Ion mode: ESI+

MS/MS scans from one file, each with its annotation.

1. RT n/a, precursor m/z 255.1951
**++ 10-40%** 85.1011 [C6H13+],93.0699 [C7H9+],195.1029,195.1383,141.1277 [C9H17O+],201.1632 [C15H21+],123.1167 [C9H15+]
**+++ 40-100%** 95.0855 [C7H11+],57.0703 [C4H9+],69.0700 [C5H9+],81.0700 [C6H9+],67.0544 [C5H7+],98.9842,237.1855 [C15H25O2+],121.1009 [C9H13+],83.0856 [C6H11+],195.1748,139.0756,109.1012 [C8H13+],107.0854 [C8H11+],71.0857 [C5H11+],81.0336 [C5H5O+],135.1167 [C10H15+],97.0648 [C6H9O+],95.0490,113.0960 [C7H13O+],97.1012 [C7H13+],79.0543 [C6H7+]
Result: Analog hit: 8-hydroxy-8-(3-octyloxiran-2-yl)octanoic acid | CCCCCCCCC1OC1C(O)CCCCCCC(=O)O | [M+H-H2O]+ | delta -42.0470 | -C3H6. (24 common, 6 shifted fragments) That gives C15H27O3+. The link is tentative.

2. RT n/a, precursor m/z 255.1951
**+ 0-10%** 149.1321 [C11H17+],57.0700 [C4H9+],151.1477 [C11H19+],139.0750 [C8H11O2+],69.0792,137.0957 [C9H13O+],167.1425 [C11H19O+],95.0851,195.1731,191.1424,125.0956,135.0800,193.1584,111.0801,107.0852,153.0903,151.1115,237.1845,123.1163,237.1477,83.0854
**++ 10-40%** 109.1008 [C8H13+]
**+++ 40-100%** 195.1374 [C12H19O2+]
Result: The ion is C15H27O3+. Confidence 1.00.

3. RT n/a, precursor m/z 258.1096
**+ 0-10%** 86.0964 [C5H12N+],184.0733 [C5H15NO4P+],195.0872,194.9801,60.0809 [C3H10N+],141.0718
**++ 10-40%** 194.1585,258.1093 [precursor],124.9997 [C2H6O4P+]
**+++ 40-100%** 104.1068 [C5H14NO+]
Result: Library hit: Glycero-3-phosphocholine; C8H21NO6P; [M]+; C[N+](C)(C)CCOP(=O)(O)OCC(O)CO. Class: Lipids and lipid-like molecules / Glycerophospholipids.

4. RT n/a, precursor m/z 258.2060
**+ 0-10%** 195.1386 [C12H19O2+],121.1013 [C9H13+],197.8912,67.0544 [C5H7+],213.8857,97.0647 [C6H9O+],109.1012 [C8H13+],93.0702 [C7H9+],81.0700 [C6H9+],241.1574,196.0893,107.0855,96.0893,95.0855,180.8886,189.0919,83.0859,215.9005
**++ 10-40%** 57.0703 [C4H9+],195.1746 [C13H23O+],253.8807,194.1180,195.1030,177.1640 [C13H21+],79.0543 [C6H7+]
**+++ 40-100%** 241.1800 [C14H25O3+],223.1693 [C14H23O2+],127.1120 [C8H15O+]
Result: C14H28NO3+; most likely C14H24O3 as [M+NH4]+. No structure assigned. Confidence 0.95.

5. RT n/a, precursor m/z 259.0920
**+ 0-10%** 211.0737,75.0259,195.0871,73.9862,195.9953
**+++ 40-100%** 130.0498 [C5H8NO3+],84.0444 [C4H6NO+],194.9405
Result: The ion is C10H15N2O6+. Confidence 1.00.

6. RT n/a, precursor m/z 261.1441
**+ 0-10%** 195.0869,244.1167,69.0698,195.9964
**++ 10-40%** 194.1169,130.0495 [C5H8NO3+],261.1433 [precursor],198.1121 [C10H16NO3+]
**+++ 40-100%** 86.0963 [C5H12N+],132.1017 [C6H14NO2+],84.0443 [C4H6NO+]
Result: Neutral formula C11H20N2O5 ([M+H]+); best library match gamma-Glutamylleucine, SMILES CC(C)CC(NC(=O)CCC(N)C(=O)O)C(=O)O. Regioisomers cannot be ruled out by MS2.

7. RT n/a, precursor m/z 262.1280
**+ 0-10%** 144.1016 [C7H14NO2+],218.1393 [C10H20NO4+],59.0731,226.8921,58.0653 [C3H8N+],103.0387 [C4H7O3+],203.0549 [C8H11O6+],195.9961,208.8834
**++ 10-40%** 194.1173,60.0810 [C3H10N+]
**+++ 40-100%** 85.0283 [C4H5O2+],262.1273 [precursor]
Result: Lipid: CAR 4:1;O2 (C11H19NO6, [M+H]+).

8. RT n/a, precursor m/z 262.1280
**+ 0-10%** 194.1169,218.1382 [C10H20NO4+],59.0732,103.0388 [C4H7O3+],203.0548 [C8H11O6+],58.0653,70.0538,226.8931
**++ 10-40%** 60.0810 [C3H10N+],144.1016 [C7H14NO2+]
**+++ 40-100%** 85.0283 [C4H5O2+],262.1277 [precursor]
Result: Level 3: CAR 4:1;O2 | C11H19NO6 | [M+H]+.

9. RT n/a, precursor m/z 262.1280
**+ 0-10%** 161.0691,85.0286 [C4H5O2+],195.9695,143.0575,194.9388,114.0916 [C6H12NO+],243.9293
**++ 10-40%** 118.0863 [C5H12NO2+],195.9973,84.0807 [C5H10N+],198.1124 [C10H16NO3+],194.1181,130.0863 [C6H12NO2+],127.0391 [C6H7O3+],69.0338 [C4H5O+],87.0314,194.9599,226.8931,102.0914 [C5H12NO+],97.0282 [C5H5O2+],234.1338 [C10H20NO5+],193.9297,112.0395 [C5H6NO2+],195.0877
**+++ 40-100%** 262.1288 [precursor],216.1232 [C10H18NO4+],72.0809 [C4H10N+],244.1183 [C11H18NO5+]
Result: The ion is C11H20NO6+. Likely class: Carboxylic acids and derivatives. Confidence 1.00.
Chance of each structure for C11H21NO7 [M+H-H2O]+: 0.15 N-(1-Deoxy-1-fructosyl)valine, CC(C)C(NCC1(O)OC(CO)C(O)C1O)C(=O)O; 0.10 CC(C)C(NCC(=O)C(O)C(O)C(O)CO)C(=O)O; 0.04 N-(1-deoxy-fructopyranos-1-yl)-valine betaine, CC(C)C(NCC1(O)OCC(O)C(O)C1O)C(=O)O; 0.71 other

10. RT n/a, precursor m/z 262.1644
**+ 0-10%** 69.9410,60.0808 [C3H10N+],59.0492,103.0386,185.0801
**++ 10-40%** 226.8932,145.0491 [C6H9O4+]
**+++ 40-100%** 85.0282 [C4H5O2+],262.1639 [precursor],194.1173 [C11H16NO2+]
Result: acylcarnitine; CAR 5:0;O; C12H23NO5; [M+H]+. The places of the oxygens and of any double bond are not determined.

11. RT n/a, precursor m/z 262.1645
**+ 0-10%** 69.9420,101.0593 [C5H9O2+],180.8876,60.0807 [C3H10N+],208.8831,159.0655,195.1011
**++ 10-40%** 194.1173 [C11H16NO2+],203.0904,226.8932,103.0384 [C4H7O3+]
**+++ 40-100%** 85.0282 [C4H5O2+],262.1640 [precursor]
Result: [M+H]+ of CAR 5:0;O, C12H23NO5 (rule-based lipid annotation).

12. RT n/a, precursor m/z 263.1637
**+ 0-10%** 221.1537 [C14H21O2+],69.0698,133.1008 [C10H13+],226.8930,175.1478 [C13H19+],119.0854 [C9H11+],133.0646 [C9H9O+],175.1115 [C12H15O+],194.1175,208.8825,180.8884,121.1011 [C9H13+]
**++ 10-40%** 161.1324 [C12H17+],203.1430 [C14H19O+]
**+++ 40-100%** 263.1635 [precursor],147.0804 [C10H11O+],217.1584 [C15H21O+],245.1532 [C16H21O2+]
Result: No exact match. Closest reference: Terrecyclic Acid, C=C1C(=O)CC2C3CCC(C(=O)O)C12CC3(C)C ([M+H]+ 249.1485), shifted by +14.0157 (+CH2). (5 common, 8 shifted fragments) Ion C16H23O3+, neutral C16H22O3. Treat the relationship as a lead only.

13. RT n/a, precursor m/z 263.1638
**+ 0-10%** 226.8943,203.1438 [C14H19O+],199.1484 [C15H19+],161.1326 [C12H17+],133.0652 [C9H9O+],227.1449,155.0705 [C8H11O3+],180.8894,175.1120 [C12H15O+],221.1542 [C14H21O2+],69.0702 [C5H9+],133.1009 [C10H13+],66.0264,119.0849 [C9H11+],215.1563,185.1324
**++ 10-40%** 245.1541 [C16H21O2+],147.0807 [C10H11O+],217.1591 [C15H21O+],205.1233 [C13H17O2+],59.0496 [C3H7O+],175.0758 [C11H11O2+]
**+++ 40-100%** 263.1645 [precursor]
Result: The ion is C16H23O3+. Confidence 1.00.

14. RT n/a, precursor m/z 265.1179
**+ 0-10%** 265.1177 [precursor],248.0905,84.0443 [C4H6NO+],247.1075 [C13H15N2O3+],91.0542 [C7H7+ benzyl/tropylium],219.1116
**++ 10-40%** 147.0766 [C5H11N2O3+ (*NC(CCC(N)=O)C(=O)O)],129.0657 [C5H9N2O2+],136.0754 [C8H10NO+ (*NC(=O)Cc1ccccc1)]
**+++ 40-100%** 130.0498 [C5H8NO3+ (*C(CCC(N)=O)C(=O)O)]
Result: Putatively Phenylacetylglutamine (C13H16N2O4, [M+H]+): O=C(Cc1ccccc1)NC(CCC(N)=O)C(=O)O. Belongs to Carboxylic acids and derivatives.

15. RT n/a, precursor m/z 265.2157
**+ 0-10%** 123.0806 [C8H11O+],123.1168 [C9H15+],71.0493 [C4H7O+],69.0700 [C5H9+],109.1014 [C8H13+],79.0544 [C6H7+],91.0544 [C7H7+],105.0702 [C8H9+],97.0649 [C6H9O+],137.0965 [C9H13O+],83.0854 [C6H11+],121.1014 [C9H13+],119.0856 [C9H11+]
**++ 10-40%** 67.0543 [C5H7+],95.0853 [C7H11+],99.0442 [C5H7O2+],85.0646 [C5H9O+],247.2061 [C17H27O+],95.0491 [C6H7O+],93.0701 [C7H9+],107.0861 [C8H11+]
**+++ 40-100%** 109.0649 [C7H9O+],207.1745 [C14H23O+],265.2160 [precursor],81.0699 [C6H9+],141.1274 [C9H17O+],57.0704 [C4H9+],71.0856 [C5H11+]
Result: The ion is C17H29O2+. Confidence 1.00.

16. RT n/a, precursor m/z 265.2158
**+ 0-10%** 121.1013 [C9H13+],69.0700 [C5H9+],79.0543 [C6H7+],105.0696 [C8H9+],71.0855 [C5H11+],195.1024,133.1012 [C10H13+],135.1174 [C10H15+],95.0489 [C6H7O+],83.0856 [C6H11+],113.0961 [C7H13O+],99.0804 [C6H11O+],123.1168 [C9H15+],123.0806 [C8H11O+]
**++ 10-40%** 81.0700 [C6H9+],95.0856 [C7H11+],71.0494 [C4H7O+],93.0700 [C7H9+],109.1011 [C8H13+],107.0857 [C8H11+],97.0649 [C6H9O+],85.0649 [C5H9O+],67.0545 [C5H7+],68.9108,247.2052 [C17H27O+],195.1748 [C13H23O+],57.0703 [C4H9+]
**+++ 40-100%** 265.2159 [precursor]
Result: The ion is C17H29O2+. Confidence 0.99.

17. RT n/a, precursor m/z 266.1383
**+ 0-10%** 105.0336 [C7H5O+ benzoyl],60.0812 [C3H10N+ protonated trimethylamine],144.1024 [C7H14NO2+]
**++ 10-40%** 207.0653 [C11H11O4+ (*CC(CC(=O)O)OC(=O)c1ccccc1)]
**+++ 40-100%** 85.0285 [C4H5O2+ acylcarnitine marker],266.1385 [precursor]
Result: Putatively Benzoyl-carnitine (C14H20NO4, [M]+): O=C(OC(CC(=O)O)C[N+](C)(C)C)c1ccccc1. Belongs to Benzenoids > Benzene and substituted derivatives.

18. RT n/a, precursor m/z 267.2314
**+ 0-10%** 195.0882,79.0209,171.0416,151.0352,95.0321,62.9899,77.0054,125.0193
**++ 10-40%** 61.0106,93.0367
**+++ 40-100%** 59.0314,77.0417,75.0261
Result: No annotation.

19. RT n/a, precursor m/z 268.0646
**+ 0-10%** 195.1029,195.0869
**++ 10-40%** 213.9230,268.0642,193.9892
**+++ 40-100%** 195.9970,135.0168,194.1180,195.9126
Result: Unassigned.

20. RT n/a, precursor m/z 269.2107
**+ 0-10%** 71.0490 [C4H7O+]
**++ 10-40%** 57.0703 [C4H9+],81.0702 [C6H9+],195.1382 [C12H19O2+],95.0857 [C7H11+],95.0492 [C6H7O+],121.1013 [C9H13+],95.0335,269.2091 [precursor],109.1012 [C8H13+],93.0697 [C7H9+],215.1792 [C16H23+],195.1744 [C13H23O+],67.0545 [C5H7+],109.0650 [C7H9O+],79.0540 [C6H7+],193.1587 [C13H21O+],195.0871,127.1121 [C8H15O+],153.0907 [C9H13O2+],195.1027,233.1899 [C16H25O+],194.1175
**+++ 40-100%** 251.2006 [C16H27O2+],61.0284 [C2H5O2+],79.0388 [C2H7O3+],77.0232 [C2H5O3+],63.0076 [CH3O3+]
Result: The ion is C16H29O3+. Confidence 0.99.

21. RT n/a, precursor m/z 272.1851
**++ 10-40%** 109.1012 [C8H13+],151.1481 [C11H19+],194.1509,167.1433 [C11H19O+],109.8749
**+++ 40-100%** 255.1582 [C14H23O4+],195.1748 [C13H23O+]
Result: Best ion formula, uncertain: C14H26NO4+. Confidence 0.83.

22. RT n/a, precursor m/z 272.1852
**+ 0-10%** 142.1587 [C9H20N+],195.0701,100.1122 [C6H14N+],196.0898
**++ 10-40%** 194.1171 [C11H16NO2+],194.0812,272.1877 [precursor],195.1370 [C12H19O2+],195.9960,213.1113 [C11H17O4+],203.8826
**+++ 40-100%** 85.0285 [C4H5O2+]
Result: The ion is C14H26NO4+. Confidence 0.92.
